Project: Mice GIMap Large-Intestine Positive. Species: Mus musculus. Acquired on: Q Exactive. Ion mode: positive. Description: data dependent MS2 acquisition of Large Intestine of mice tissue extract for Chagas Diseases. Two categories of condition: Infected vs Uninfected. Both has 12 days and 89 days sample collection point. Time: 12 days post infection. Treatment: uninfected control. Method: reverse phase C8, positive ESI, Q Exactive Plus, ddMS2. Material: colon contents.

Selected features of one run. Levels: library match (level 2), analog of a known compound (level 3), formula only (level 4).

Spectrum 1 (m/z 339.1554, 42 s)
69.070 26
70.065 66 C4H8N+
72.081 34
74.060 21
84.045 30
84.081 68 C5H10N+
86.097 999 C5H12N+
110.072 33
116.071 23
118.086 24
120.081 37
129.102 27
132.082 28
132.102 676 C6H14NO2+
133.035 23
134.036 25
140.071 27
160.076 104 C10H10NO+ (loss of C6H13NO5)
162.055 504 C9H8NO2+ (loss of C7H15NO4)
175.045 88
176.047 173 C10H8O3+•
177.102 24
190.050 77 C10H8NO3+ (loss of C6H15NO3)
208.061 221 C10H10NO4+ (loss of C6H13NO2)
239.043 23
255.114 28
264.018 46
265.021 77
283.032 34
297.957 26
303.135 30
321.146 27
339.159 208 C16H23N2O6+ (precursor)
Interpretation: Tentative composition C16H23N2O6+. Likely class: Carboxylic acids and derivatives. (p = 0.69)

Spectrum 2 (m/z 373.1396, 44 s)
70.065 61 C4H8N+
84.081 38
86.096 102 C5H12N+
103.054 58 C8H7+
120.081 999 C8H10N+
130.086 24
131.049 30
147.113 40
162.055 122 C9H8NO2+
166.086 548 C9H12NO2+
190.050 21
208.061 57 C10H10NO4+ (loss of C9H11NO2)
Interpretation: Formula C19H20N2O6 ([M+H]+), rings plus double bonds: 11. No structure assigned.

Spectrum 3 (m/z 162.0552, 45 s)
56.050 9
72.081 68
79.054 6
84.044 53
84.081 5
84.960 7
89.039 14 C7H5+ (loss of C2H3NO2)
91.054 10 C7H7+ (loss of C2HNO2)
100.076 38
106.065 17 C7H8N+ (loss of C2O2)
107.049 9 C7H7O+ (loss of C2HNO)
112.112 5
116.050 167 C8H6N+ (loss of CH2O2)
116.071 27
122.036 7
130.050 12
133.035 14
134.037 23 C8H6O2+•
134.060 150 C8H8NO+ (loss of CO)
137.060 147
144.044 156 C9H6NO+ (loss of H2O)
144.065 6
154.104 6
162.055 999 C9H8NO2+ (precursor)
Interpretation: The ion is C9H8NO2+. Possibly formed in the source. (p = 1.00)

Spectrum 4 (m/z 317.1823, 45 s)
69.070 58 C5H9+
70.065 333 C4H8N+
71.069 89
72.081 231 C4H10N+
74.060 49 C3H8NO+
75.055 123 C2H7N2O+
83.060 98 C4H7N2+
84.044 264 C4H6NO+
84.081 409 C5H10N+
86.096 999 C5H12N+
87.055 49 C3H7N2O+
101.071 81 C4H9N2O+
124.039 50 C6H6NO2+ (loss of C7H19N3O3)
129.066 78 C5H9N2O2+ (loss of C8H16N2O3)
129.102 235 C6H13N2O+ (loss of C7H12N2O4)
130.050 58 C5H8NO3+ (loss of C8H17N3O2)
130.086 126 C6H12NO2+ (loss of C7H13N3O3)
132.102 117 C6H14NO2+ (loss of C7H11N3O3)
141.066 65 C6H9N2O2+ (loss of C7H16N2O3)
143.118 120 C7H15N2O+ (loss of C6H10N2O4)
147.077 142 C5H11N2O3+ (loss of C8H14N2O2)
147.113 130 C6H15N2O2+ (loss of C7H10N2O3)
161.092 65 C6H13N2O3+ (loss of C7H12N2O2)
162.055 108 C9H8NO2+ (loss of C4H17N3O3)
169.061 65 C7H9N2O3+ (loss of C6H16N2O2)
171.113 73 C8H15N2O2+ (loss of C5H10N2O3)
186.087 137 C7H12N3O3+ (loss of C6H13NO2)
200.140 56 C9H18N3O2+ (loss of C4H7NO3)
204.098 65 C7H14N3O4+ (loss of C6H11NO)
204.134 51 C8H18N3O3+ (loss of C5H7NO2)
222.061 70
228.134 70 C10H18N3O3+ (loss of C3H7NO2)
240.072 65
276.035 103
299.171 106 C13H23N4O4+ (loss of H2O)
317.186 92 C13H25N4O5+ (precursor)
Interpretation: Ion C13H25N4O5+, likely [M+H]+ of C13H24N4O5; structure open. (p = 0.96).
Candidates for C13H24N4O5 [M+H]+, with the chance of each: 0.09 Gln-Gly-Ile, CCC(C)C(NC(=O)CNC(=O)C(N)CCC(N)=O)C(=O)O; 0.05 Gln-Gly-Leu, CC(C)CC(NC(=O)CNC(=O)C(N)CCC(N)=O)C(=O)O; 0.86 not listed

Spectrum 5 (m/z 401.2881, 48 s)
60.056 105
69.070 72 C5H9+
70.065 546 C4H8N+
72.081 89 C4H10N+
84.045 24 C4H6NO+
84.081 76 C5H10N+
86.097 999 C5H12N+
110.071 61 C5H8N3+
112.087 34 C5H10N3+
115.087 39 C5H11N2O+
116.071 150 C5H10NO2+
130.098 39 C5H12N3O+
156.113 66 C7H14N3O+
158.093 74 C6H12N3O2+
175.119 290 C6H15N4O2+
187.108 21 C8H15N2O3+
199.181 108 C11H23N2O+
215.140 29
229.155 41
271.176 45 C12H23N4O3+ (loss of C6H14N2O)
401.287 867 C18H37N6O4+ (precursor)
Interpretation: [M+H]+, C18H36N6O4, CCC(C)C(NC(=O)C(N)CC(C)C)C(=O)NC(CCCN=C(N)N)C(=O)O, leucylisoleucylarginine [level 2] Ambiguous: leucylleucylarginine (CC(C)CC(N)C(=O)NC(CC(C)C)C(=O)NC(CCCN=C(N)N)C(=O)O) fits too.
